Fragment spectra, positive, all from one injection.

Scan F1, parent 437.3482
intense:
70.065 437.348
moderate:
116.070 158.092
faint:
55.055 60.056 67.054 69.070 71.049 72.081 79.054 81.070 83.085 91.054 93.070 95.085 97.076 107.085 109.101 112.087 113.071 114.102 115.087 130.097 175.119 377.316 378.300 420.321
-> Likely formula C24H44N4O3 ([M+H]+, ion C24H45N4O3+). Likely class: Carboxylic acids and derivatives. Confidence 0.99. Retention time: 2.8 min.
Peak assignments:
  55.055: C4H7+
  67.054: C5H7+
  69.070: C5H9+
  70.065: C4H8N+
  71.049: C4H7O+
  72.081: C4H10N+
  79.054: C6H7+
  81.070: C6H9+
  93.070: C7H9+
  95.085: C7H11+
  97.076: C5H9N2+
  109.101: C8H13+
  112.087: C5H10N3+
  114.102: C5H12N3+
  115.087: C5H11N2O+
  116.070: C5H10NO2+
  130.097: C5H12N3O+
  158.092: C6H12N3O2+
  175.119: C6H15N4O2+
  378.300: C23H40NO3+ loss of CH5N3
  420.321: C24H42N3O3+ loss of NH3
  437.348: precursor

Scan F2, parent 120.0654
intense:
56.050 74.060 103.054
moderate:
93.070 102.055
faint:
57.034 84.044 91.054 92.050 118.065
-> Likely formula C4H9NO3 ([M+H]+, ion C4H10NO3+). Likely class: Carboxylic acids and derivatives. Confidence 0.97. Retention time: 2.9 min.
Ranked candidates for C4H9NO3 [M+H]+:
  0.44 threonine, CC(O)C(N)C(=O)O
  0.07 O=C(O)CNCCO
  0.49 not listed
Peak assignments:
  56.050: C3H6N+ loss of CH2O2 + H2O
  74.060: C3H8NO+ loss of CH2O2
  84.044: C4H6NO+ loss of 2 H2O
  102.055: C4H8NO2+ loss of H2O

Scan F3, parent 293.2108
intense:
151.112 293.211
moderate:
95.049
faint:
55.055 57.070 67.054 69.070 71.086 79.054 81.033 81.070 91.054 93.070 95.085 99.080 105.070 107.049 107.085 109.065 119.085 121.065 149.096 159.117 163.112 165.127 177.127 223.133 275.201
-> The ion is C18H29O3+. Confidence 1.00. Retention time: 2.9 min.
Peak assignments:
  55.055: C4H7+
  57.070: C4H9+
  67.054: C5H7+
  69.070: C5H9+
  71.086: C5H11+
  79.054: C6H7+
  81.033: C5H5O+
  81.070: C6H9+
  91.054: C7H7+
  93.070: C7H9+
  95.049: C6H7O+
  95.085: C7H11+
  99.080: C6H11O+
  105.070: C8H9+
  107.049: C7H7O+
  107.085: C8H11+
  109.065: C7H9O+
  119.085: C9H11+
  121.065: C8H9O+
  149.096: C10H13O+
  151.112: C10H15O+
  159.117: C12H15+
  163.112: C11H15O+
  165.127: C11H17O+
  177.127: C12H17O+
  223.133: C13H19O3+ loss of C5H10
  275.201: C18H27O2+ loss of H2O
  293.211: precursor

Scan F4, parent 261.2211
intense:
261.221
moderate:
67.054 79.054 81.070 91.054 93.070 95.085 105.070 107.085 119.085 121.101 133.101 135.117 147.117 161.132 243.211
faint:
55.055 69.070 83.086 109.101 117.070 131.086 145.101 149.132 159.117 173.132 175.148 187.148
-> The ion is C18H29O+. Confidence 1.00. Retention time: 2.8 min.
Peak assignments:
  55.055: C4H7+
  67.054: C5H7+
  69.070: C5H9+
  79.054: C6H7+
  81.070: C6H9+
  83.086: C6H11+
  91.054: C7H7+
  93.070: C7H9+
  95.085: C7H11+
  105.070: C8H9+
  107.085: C8H11+
  109.101: C8H13+
  117.070: C9H9+
  119.085: C9H11+
  121.101: C9H13+
  131.086: C10H11+
  133.101: C10H13+
  135.117: C10H15+
  145.101: C11H13+
  147.117: C11H15+
  149.132: C11H17+
  159.117: C12H15+
  161.132: C12H17+
  173.132: C13H17+ loss of C5H12O
  175.148: C13H19+ loss of C5H10O
  187.148: C14H19+ loss of C4H10O
  243.211: C18H27+ loss of H2O
  261.221: precursor

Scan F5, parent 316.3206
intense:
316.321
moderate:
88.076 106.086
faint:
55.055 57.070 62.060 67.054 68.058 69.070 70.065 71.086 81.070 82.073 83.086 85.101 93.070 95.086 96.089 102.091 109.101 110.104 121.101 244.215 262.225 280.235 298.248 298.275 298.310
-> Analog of 2,2'-(Tetradecylimino)diethanol (CCCCCCCCCCCCCCN(CCO)CCO); mass difference +14.0157, +CH2. So [M+H]+ of C19H41NO2. The link is tentative. Retention time: 2.8 min.
Peak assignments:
  55.055: C4H7+
  57.070: C4H9+
  62.060: C2H8NO+
  69.070: C5H9+
  70.065: C4H8N+
  71.086: C5H11+
  83.086: C6H11+
  85.101: C6H13+
  88.076: C4H10NO+
  102.091: C5H12NO+
  106.086: C4H12NO2+
  298.310: C19H40NO+ loss of H2O
  316.321: precursor

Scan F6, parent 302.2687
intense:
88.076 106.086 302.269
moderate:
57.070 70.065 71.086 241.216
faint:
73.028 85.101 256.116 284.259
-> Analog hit: Lauryl diethanolamide | CCCCCCCCCCCC(=O)N(CCO)CCO | [M+H]+ | delta +14.0157 | +CH2. Likely C17H35NO3, observed as [M+H]+. Reads as one more CH2 (methylated form or homolog). The link is tentative. Retention time: 2.9 min.
Peak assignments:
  57.070: C4H9+
  70.065: C4H8N+
  71.086: C5H11+
  73.028: C3H5O2+
  85.101: C6H13+
  88.076: C4H10NO+
  106.086: C4H12NO2+
  241.216: C15H29O2+ loss of C2H7NO
  284.259: C17H34NO2+ loss of H2O
  302.269: precursor

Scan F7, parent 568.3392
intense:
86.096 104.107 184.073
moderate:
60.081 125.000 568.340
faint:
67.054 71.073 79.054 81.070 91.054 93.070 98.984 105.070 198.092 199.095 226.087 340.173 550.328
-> lysophosphatidylcholine; LPC 22:6; C30H50NO7P; [M+H]+. Retention time: 2.9 min.
Peak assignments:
  60.081: C3H10N+
  86.096: C5H12N+
  98.984: H4O4P+
  104.107: C5H14NO+
  125.000: C2H6O4P+
  184.073: C5H15NO4P+
  198.092: C13H12NO+
  550.328: C30H49NO6P+ loss of H2O
  568.340: precursor

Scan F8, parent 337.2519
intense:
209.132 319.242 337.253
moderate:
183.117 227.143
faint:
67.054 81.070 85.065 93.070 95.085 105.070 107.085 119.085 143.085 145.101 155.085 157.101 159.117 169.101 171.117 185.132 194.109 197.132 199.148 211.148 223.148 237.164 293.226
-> Tentative composition C24H33O+. Confidence 0.84. Retention time: 2.8 min.
Peak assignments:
  67.054: C5H7+
  81.070: C6H9+
  85.065: C5H9O+
  93.070: C7H9+
  95.085: C7H11+
  105.070: C8H9+
  107.085: C8H11+
  119.085: C9H11+
  143.085: C11H11+
  145.101: C11H13+
  155.085: C12H11+
  157.101: C12H13+
  159.117: C12H15+
  169.101: C13H13+
  171.117: C13H15+
  183.117: C14H15+
  185.132: C14H17+
  197.132: C15H17+
  199.148: C15H19+
  209.132: C16H17+
  211.148: C16H19+
  223.148: C17H19+
  227.143: C16H19O+
  237.164: C18H21+
  293.226: C22H29+ loss of C2H4O
  319.242: C24H31+ loss of H2O
  337.253: precursor

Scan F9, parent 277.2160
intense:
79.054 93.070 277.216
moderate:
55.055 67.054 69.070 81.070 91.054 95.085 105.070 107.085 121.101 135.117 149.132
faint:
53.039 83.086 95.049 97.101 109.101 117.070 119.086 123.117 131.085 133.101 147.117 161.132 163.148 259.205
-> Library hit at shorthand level: FA 18:3;O | C18H30O3 | [M+H-H2O]+. Retention time: 2.9 min.
Peak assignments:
  55.055: C4H7+
  67.054: C5H7+
  69.070: C5H9+
  79.054: C6H7+
  81.070: C6H9+
  83.086: C6H11+
  91.054: C7H7+
  93.070: C7H9+
  95.049: C6H7O+
  95.085: C7H11+
  97.101: C7H13+
  105.070: C8H9+
  107.085: C8H11+
  109.101: C8H13+
  117.070: C9H9+
  119.086: C9H11+
  121.101: C9H13+
  123.117: C9H15+
  131.085: C10H11+
  133.101: C10H13+
  135.117: C10H15+
  147.117: C11H15+
  149.132: C11H17+
  161.132: C12H17+
  163.148: C12H19+
  259.205: C18H27O+ loss of H2O
  277.216: precursor

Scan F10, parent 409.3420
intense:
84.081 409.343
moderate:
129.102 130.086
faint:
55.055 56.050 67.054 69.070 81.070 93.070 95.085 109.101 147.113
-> Likely formula C24H44N2O3 ([M+H]+, ion C24H45N2O3+). Confidence 0.98. Retention time: 2.8 min.
Peak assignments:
  67.054: C5H7+
  81.070: C6H9+
  84.081: C5H10N+
  95.085: C7H11+
  129.102: C6H13N2O+
  130.086: C6H12NO2+
  147.113: C6H15N2O2+
  409.343: precursor

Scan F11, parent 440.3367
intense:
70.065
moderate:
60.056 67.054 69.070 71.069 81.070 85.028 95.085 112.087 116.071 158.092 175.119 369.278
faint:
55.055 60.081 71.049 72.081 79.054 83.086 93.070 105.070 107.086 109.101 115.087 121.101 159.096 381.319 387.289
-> [M+H]+ of CAR 18:2;O, C25H45NO5 (rule-based lipid annotation). Retention time: 2.9 min.
Peak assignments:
  55.055: C4H7+
  60.081: C3H10N+
  67.054: C5H7+
  69.070: C5H9+
  70.065: C4H8N+
  71.049: C4H7O+
  72.081: C4H10N+
  79.054: C6H7+
  81.070: C6H9+
  83.086: C6H11+
  85.028: C4H5O2+
  93.070: C7H9+
  95.085: C7H11+
  105.070: C8H9+
  107.086: C8H11+
  109.101: C8H13+
  116.071: C5H10NO2+
  121.101: C9H13+
  369.278: C25H37O2+ loss of H9NO3
  387.289: C25H39O3+ loss of 2 H2O + NH3

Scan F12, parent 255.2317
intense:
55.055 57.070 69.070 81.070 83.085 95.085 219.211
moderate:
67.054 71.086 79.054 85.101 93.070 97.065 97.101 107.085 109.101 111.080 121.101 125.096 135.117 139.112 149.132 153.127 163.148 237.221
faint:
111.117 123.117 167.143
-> The ion is C16H31O2+. Likely class: Fatty Acyls. Confidence 1.00. Retention time: 2.9 min.
Peak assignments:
  55.055: C4H7+
  57.070: C4H9+
  67.054: C5H7+
  69.070: C5H9+
  71.086: C5H11+
  79.054: C6H7+
  81.070: C6H9+
  83.085: C6H11+
  85.101: C6H13+
  93.070: C7H9+
  95.085: C7H11+
  97.065: C6H9O+
  97.101: C7H13+
  107.085: C8H11+
  109.101: C8H13+
  111.080: C7H11O+
  111.117: C8H15+
  121.101: C9H13+
  123.117: C9H15+
  125.096: C8H13O+
  135.117: C10H15+
  139.112: C9H15O+
  153.127: C10H17O+
  167.143: C11H19O+ loss of C5H12O
  219.211: C16H27+ loss of 2 H2O
  237.221: C16H29O+ loss of H2O

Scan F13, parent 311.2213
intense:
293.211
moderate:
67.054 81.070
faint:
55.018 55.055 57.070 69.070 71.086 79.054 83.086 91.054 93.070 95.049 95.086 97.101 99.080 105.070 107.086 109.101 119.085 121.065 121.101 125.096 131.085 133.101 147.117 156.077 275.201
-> The ion is C18H31O4+. Confidence 1.00. Retention time: 2.9 min.
Peak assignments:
  55.018: C3H3O+
  55.055: C4H7+
  67.054: C5H7+
  69.070: C5H9+
  71.086: C5H11+
  79.054: C6H7+
  81.070: C6H9+
  83.086: C6H11+
  91.054: C7H7+
  93.070: C7H9+
  95.049: C6H7O+
  95.086: C7H11+
  97.101: C7H13+
  99.080: C6H11O+
  105.070: C8H9+
  107.086: C8H11+
  109.101: C8H13+
  119.085: C9H11+
  121.101: C9H13+
  125.096: C8H13O+
  275.201: C18H27O2+ loss of 2 H2O
  293.211: C18H29O3+ loss of H2O

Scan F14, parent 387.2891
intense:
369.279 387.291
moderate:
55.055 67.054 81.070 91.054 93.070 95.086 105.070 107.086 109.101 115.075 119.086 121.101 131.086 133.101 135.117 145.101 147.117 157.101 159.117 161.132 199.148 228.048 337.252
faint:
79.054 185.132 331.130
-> The ion is C25H39O3+. Likely class: Steroids and steroid derivatives. Confidence 1.00. Retention time: 2.8 min.
Peak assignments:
  55.055: C4H7+
  67.054: C5H7+
  79.054: C6H7+
  81.070: C6H9+
  91.054: C7H7+
  93.070: C7H9+
  95.086: C7H11+
  105.070: C8H9+
  107.086: C8H11+
  109.101: C8H13+
  115.075: C6H11O2+
  119.086: C9H11+
  121.101: C9H13+
  131.086: C10H11+
  133.101: C10H13+
  135.117: C10H15+
  145.101: C11H13+
  147.117: C11H15+
  157.101: C12H13+
  159.117: C12H15+
  161.132: C12H17+
  185.132: C14H17+
  199.148: C15H19+
  337.252: C24H33O+ loss of CH6O2
  369.279: C25H37O2+ loss of H2O
  387.291: precursor

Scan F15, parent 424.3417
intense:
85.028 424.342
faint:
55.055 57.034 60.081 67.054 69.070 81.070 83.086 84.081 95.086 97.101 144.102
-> The ion is C25H46NO4+. Likely class: Fatty Acyls. Confidence 1.00. Retention time: 2.9 min.
Peak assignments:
  55.055: C4H7+
  60.081: C3H10N+
  69.070: C5H9+
  81.070: C6H9+
  85.028: C4H5O2+
  424.342: precursor

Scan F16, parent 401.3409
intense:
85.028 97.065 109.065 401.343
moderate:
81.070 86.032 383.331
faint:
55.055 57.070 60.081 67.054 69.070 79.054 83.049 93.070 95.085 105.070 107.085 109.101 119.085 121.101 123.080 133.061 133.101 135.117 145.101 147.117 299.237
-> The ion is C27H45O2+. Likely class: Steroids and steroid derivatives. Confidence 1.00. Retention time: 2.9 min.
Peak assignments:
  55.055: C4H7+
  57.070: C4H9+
  67.054: C5H7+
  69.070: C5H9+
  79.054: C6H7+
  81.070: C6H9+
  83.049: C5H7O+
  85.028: C4H5O2+
  93.070: C7H9+
  95.085: C7H11+
  97.065: C6H9O+
  105.070: C8H9+
  107.085: C8H11+
  109.065: C7H9O+
  109.101: C8H13+
  119.085: C9H11+
  121.101: C9H13+
  123.080: C8H11O+
  133.101: C10H13+
  135.117: C10H15+
  145.101: C11H13+
  147.117: C11H15+
  299.237: C21H31O+
  383.331: C27H43O+ loss of H2O
  401.343: precursor

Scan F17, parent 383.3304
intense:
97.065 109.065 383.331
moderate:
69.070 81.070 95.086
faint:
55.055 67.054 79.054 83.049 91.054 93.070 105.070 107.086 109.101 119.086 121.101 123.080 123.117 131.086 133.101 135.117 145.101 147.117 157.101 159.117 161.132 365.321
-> The ion is C27H43O+. Likely class: Steroids and steroid derivatives. Confidence 1.00. Retention time: 2.9 min.
Peak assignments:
  55.055: C4H7+
  67.054: C5H7+
  69.070: C5H9+
  79.054: C6H7+
  81.070: C6H9+
  83.049: C5H7O+
  91.054: C7H7+
  93.070: C7H9+
  95.086: C7H11+
  97.065: C6H9O+
  105.070: C8H9+
  107.086: C8H11+
  109.065: C7H9O+
  109.101: C8H13+
  119.086: C9H11+
  121.101: C9H13+
  123.080: C8H11O+
  123.117: C9H15+
  131.086: C10H11+
  133.101: C10H13+
  135.117: C10H15+
  145.101: C11H13+
  147.117: C11H15+
  157.101: C12H13+
  159.117: C12H15+
  161.132: C12H17+
  365.321: C27H41+ loss of H2O
  383.331: precursor

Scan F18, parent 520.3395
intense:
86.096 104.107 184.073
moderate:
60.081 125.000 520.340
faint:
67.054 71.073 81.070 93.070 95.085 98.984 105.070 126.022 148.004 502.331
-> Level 3: LPC 18:2 | C26H50NO7P | [M+H]+. Retention time: 2.9 min.
Peak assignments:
  60.081: C3H10N+
  81.070: C6H9+
  86.096: C5H12N+
  95.085: C7H11+
  104.107: C5H14NO+
  125.000: C2H6O4P+
  184.073: C5H15NO4P+
  502.331: C26H49NO6P+ loss of H2O
  520.340: precursor

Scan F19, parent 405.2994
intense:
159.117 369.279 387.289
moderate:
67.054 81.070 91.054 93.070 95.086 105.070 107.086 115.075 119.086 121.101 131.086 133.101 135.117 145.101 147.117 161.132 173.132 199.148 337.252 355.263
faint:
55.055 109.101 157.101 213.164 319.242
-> Level 3: C25H40O4 | [M+H]+ | COC(=O)CCC(C)C1CCC2C3CC(=O)C4CC(O)CCC4(C)C3CCC12C or isomer. Belongs to Lipids and lipid-like molecules > Steroids and steroid derivatives. Retention time: 2.8 min.
Peak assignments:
  81.070: C6H9+
  91.054: C7H7+
  93.070: C7H9+
  95.086: C7H11+
  105.070: C8H9+
  107.086: C8H11+
  109.101: C8H13+
  115.075: C6H11O2+
  119.086: C9H11+
  121.101: C9H13+
  131.086: C10H11+
  133.101: C10H13+
  135.117: C10H15+
  145.101: C11H13+
  147.117: C11H15+
  157.101: C12H13+
  159.117: C12H15+
  161.132: C12H17+
  173.132: C13H17+
  199.148: C15H19+
  213.164: C16H21+
  319.242: C24H31+ loss of CH10O4
  337.252: C24H33O+ loss of CH8O3
  355.263: C24H35O2+ loss of CH6O2
  369.279: C25H37O2+ loss of 2 H2O
  387.289: C25H39O3+ loss of H2O

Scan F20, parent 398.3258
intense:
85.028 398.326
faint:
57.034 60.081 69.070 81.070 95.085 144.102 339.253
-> The ion is C23H44NO4+. Confidence 1.00. Retention time: 2.9 min.
Peak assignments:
  60.081: C3H10N+
  85.028: C4H5O2+
  398.326: precursor

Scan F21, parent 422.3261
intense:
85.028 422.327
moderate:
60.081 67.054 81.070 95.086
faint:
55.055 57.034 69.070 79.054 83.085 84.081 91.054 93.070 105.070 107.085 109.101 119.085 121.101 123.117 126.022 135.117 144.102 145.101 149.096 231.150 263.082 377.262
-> Level 3: CAR 18:3 | C25H43NO4 | [M+H]+. The chain is known only by its carbons and double bonds. Retention time: 2.9 min.
Peak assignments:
  55.055: C4H7+
  60.081: C3H10N+
  67.054: C5H7+
  69.070: C5H9+
  79.054: C6H7+
  81.070: C6H9+
  85.028: C4H5O2+
  93.070: C7H9+
  95.086: C7H11+
  107.085: C8H11+
  109.101: C8H13+
  422.327: precursor

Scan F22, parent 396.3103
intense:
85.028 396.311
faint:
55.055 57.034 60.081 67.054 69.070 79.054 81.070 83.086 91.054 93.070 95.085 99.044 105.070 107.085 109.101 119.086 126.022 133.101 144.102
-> acylcarnitine; CAR 16:2; C23H41NO4; [M+H]+. Retention time: 2.8 min.
Peak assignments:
  55.055: C4H7+
  60.081: C3H10N+
  67.054: C5H7+
  69.070: C5H9+
  81.070: C6H9+
  85.028: C4H5O2+
  95.085: C7H11+
  99.044: C5H7O2+
  396.311: precursor

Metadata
Source: Mus musculus
MS platform: Q Exactive
Material: small intestine contents
Method: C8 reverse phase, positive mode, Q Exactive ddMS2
Time: 12 days post infection
Treatment: uninfected control
Title: Mice GIMap Small-Intestine Positive
